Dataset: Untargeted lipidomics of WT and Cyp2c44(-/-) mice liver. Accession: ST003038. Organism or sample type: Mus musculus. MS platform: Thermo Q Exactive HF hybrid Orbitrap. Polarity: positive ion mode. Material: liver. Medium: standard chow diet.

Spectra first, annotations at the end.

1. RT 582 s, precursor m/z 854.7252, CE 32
67.054   80% C5H7+, 69.070   39% C5H9+, 81.070   100% C6H9+, 91.054   38% C7H7+, 93.070   40% C7H9+, 95.085   84% C7H11+, 109.101   57% C8H13+, 561.488   38% C36H65O4+, 599.503   78% C39H67O4+, 854.720   40% precursor
2. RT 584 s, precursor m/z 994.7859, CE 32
79.054   18% C6H7+, 81.070   18% C6H9+, 91.054   21% C7H7+, 93.070   14% C7H9+, 95.085   14% C7H11+, 105.070   12% C8H9+, 131.085   12% C10H11+, 649.519   100% C43H69O4+, 695.503   10% C47H67O4+, 994.786   22% precursor
3. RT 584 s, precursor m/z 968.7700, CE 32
67.053   15% C5H7+, 79.054   14% C6H7+, 81.070   15% C6H9+, 91.054   23% C7H7+, 93.070   13% C7H9+, 95.085   15% C7H11+, 105.070   13% C8H9+, 131.085   13% C10H11+, 623.503   100% C41H67O4+, 968.771   19% precursor
4. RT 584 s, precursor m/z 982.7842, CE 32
79.054   29% C6H7+, 81.070   37% C6H9+, 91.054   46% C7H7+, 93.070   30% C7H9+, 95.085   32% C7H11+, 105.070   22% C8H9+, 131.085   26% C10H11+, 637.519   100% C42H69O4+, 649.519   38% C43H69O4+, 982.785   39% precursor
5. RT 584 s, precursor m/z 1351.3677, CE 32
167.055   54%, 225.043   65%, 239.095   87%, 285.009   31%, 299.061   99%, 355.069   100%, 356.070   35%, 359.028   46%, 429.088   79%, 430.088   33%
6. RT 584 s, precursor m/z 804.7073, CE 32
67.054   67% C5H7+, 69.070   52% C5H9+, 81.070   87% C6H9+, 83.085   45% C6H11+, 95.085   81% C7H11+, 109.101   60% C8H13+, 267.210   57% C20H27+, 505.424   35% C32H57O4+, 507.439   77% C32H59O4+, 533.455   100% C34H61O4+
7. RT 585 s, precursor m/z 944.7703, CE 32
67.054   43% C5H7+, 79.054   24% C6H7+, 81.070   49% C6H9+, 91.054   23% C7H7+, 93.070   26% C7H9+, 95.085   40% C7H11+, 109.101   17% C8H13+, 599.503   100% C39H67O4+, 647.504   27% C43H67O4+, 944.771   25% precursor
8. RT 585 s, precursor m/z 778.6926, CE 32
57.070   75% C4H9+, 67.054   69% C5H7+, 81.070   88% C6H9+, 95.085   100% C7H11+, 109.101   65% C8H13+, 479.408   65% C30H55O4+, 481.424   81% C30H57O4+, 505.424   94% C32H57O4+, 507.440   67% C32H59O4+, 575.503   72% C37H67O4+
9. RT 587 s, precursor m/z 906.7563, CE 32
67.054   26% C5H7+, 81.070   30% C6H9+, 91.054   13% C7H7+, 95.085   25% C7H11+, 109.101   13% C8H13+, 311.236   12% C22H31O+, 561.487   100% C36H65O4+, 609.488   14% C40H65O4+, 647.504   16% C43H67O4+, 906.755   20% precursor
10. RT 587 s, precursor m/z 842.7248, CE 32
67.054   67% C5H7+, 81.070   71% C6H9+, 93.070   38% C7H9+, 95.085   65% C7H11+, 521.455   57% C33H61O4+, 545.455   36% C35H61O4+, 549.486   45% C35H65O4+, 569.455   50% C37H61O4+, 575.503   100% C37H67O4+, 842.724   40% precursor
11. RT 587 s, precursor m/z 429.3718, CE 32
57.070   11% C4H9+, 71.085   7% C5H11+, 149.096   7% C10H13O+, 163.111   13% C11H15O+, 165.091   65% C10H13O2+, 177.090   8% C11H13O2+, 191.106   8% C12H15O2+, 205.122   8% C13H17O2+, 219.138   5% C14H19O2+, 429.372   100% precursor
12. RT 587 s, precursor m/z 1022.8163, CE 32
79.054   31% C6H7+, 81.070   37% C6H9+, 91.054   44% C7H7+, 93.070   29% C7H9+, 95.085   32% C7H11+, 119.085   21% C9H11+, 131.085   23% C10H11+, 649.519   43% C43H69O4+, 677.551   100% C45H73O4+, 1022.816   45% precursor

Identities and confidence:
1 (854.7252): Level 3: TG 51:6 | C54H92O6 | [M+NH4]+. Sum composition; the individual chains are not resolved.
2 (994.7859): triacylglycerol; TG 62:13; C65H100O6; [M+NH4]+.
3 (968.7700): [M+NH4]+ of TG 60:12, C63H98O6 (rule-based lipid annotation). Only the total of carbons and double bonds is known.
4 (982.7842): Lipid: TG 61:12 (C64H100O6, [M+NH4]+).
5 (1351.3677): No annotation.
6 (804.7073): Lipid: TG 47:3 (C50H90O6, [M+NH4]+). Only the total of carbons and double bonds is known.
7 (944.7703): triacylglycerol; TG 58:10; C61H98O6; [M+NH4]+. Sum composition; the individual chains are not resolved.
8 (778.6926): [M+NH4]+ of TG 45:2, C48H88O6 (rule-based lipid annotation). Sum composition; the individual chains are not resolved.
9 (906.7563): triacylglycerol; TG 55:8; C58H96O6; [M+NH4]+. Only the total of carbons and double bonds is known.
10 (842.7248): [M+NH4]+ of TG 50:5, C53H92O6 (rule-based lipid annotation).
11 (429.3718): The ion is C29H49O2+. Class: Prenol lipids.
12 (1022.8163): Best ion formula, uncertain: C67H108NO6+.
